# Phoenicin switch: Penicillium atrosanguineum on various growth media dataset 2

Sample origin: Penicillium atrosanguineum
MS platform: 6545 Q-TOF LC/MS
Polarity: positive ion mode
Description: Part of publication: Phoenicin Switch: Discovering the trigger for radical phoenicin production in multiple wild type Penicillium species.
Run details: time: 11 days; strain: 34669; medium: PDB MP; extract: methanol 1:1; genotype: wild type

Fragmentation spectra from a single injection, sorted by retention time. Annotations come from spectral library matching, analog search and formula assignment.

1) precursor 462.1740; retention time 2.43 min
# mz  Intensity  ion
199.086  999  C12H11N2O+
228.074  186
171.090  142  C11H11N2+
426.153  131  C24H20N5O3+ (2 H2O lost)
113.059  69  C6H9O2+
187.086  66  C11H11N2O+
424.038  66
199.130  54
199.064  43
C24H24N5O5+; most likely C24H23N5O5 as [M+H]+. No structure assigned. (p = 0.94).
Structure candidates for C24H23N5O5 [M+H]+, most likely first: 17% 3-hydroxyfumiquinazoline a, CC1NC2N(C1=O)c1ccccc1C2(O)CC1C(=O)NC(C)(O)c2nc3ccccc3c(=O)n21; 83% not listed

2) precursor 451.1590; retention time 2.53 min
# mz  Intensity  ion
197.106  999  C13H13N2+
156.080  842  C11H10N+
129.069  386  C10H9+
185.106  336  C12H13N2+
182.083  200
56.049  157  C3H6N+
213.101  142  C13H13N2O+
142.065  100  C10H8N+
69.033  96  C4H5O+
169.075  60  C11H9N2+
Level 2: C23H22N4O6 | [M+H]+ | CC1(C)C(=O)N2c3ccccc3C(O)(CC(C(=O)O)n3cnc4ccccc4c3=O)C2N1O Isomers are not excluded.

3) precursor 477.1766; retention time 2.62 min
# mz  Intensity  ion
185.106  999  C12H13N2+
243.112  566  C14H15N2O2+
183.090  518  C12H11N2+
197.107  274  C13H13N2+
60.043  256  C2H6NO+
199.121  202  C13H15N2+
213.102  183  C13H13N2O+
225.102  171  C14H13N2O+
156.080  124  C11H10N+
186.109  104
C25H25N4O6+; most likely C25H24N4O6 as [M+H]+. No structure assigned. (p = 0.90).
Structure candidates for C25H24N4O6 [M+H]+, most likely first: 17% CC(=O)c1nc2ccccc2c(=O)n1C(CC1(O)c2ccccc2N2C(=O)C(C)(C)NC21)C(=O)O; 83% not listed

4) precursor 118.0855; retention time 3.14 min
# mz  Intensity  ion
59.072  999
118.087  694  C5H12NO2+ precursor
58.064  648  C3H8N+ (C2H4O2 lost)
89.907  234
41.037  152  C3H5+ (C2H7NO2 lost)
Composition C5H12NO2+; not identified further. (p = 1.00)
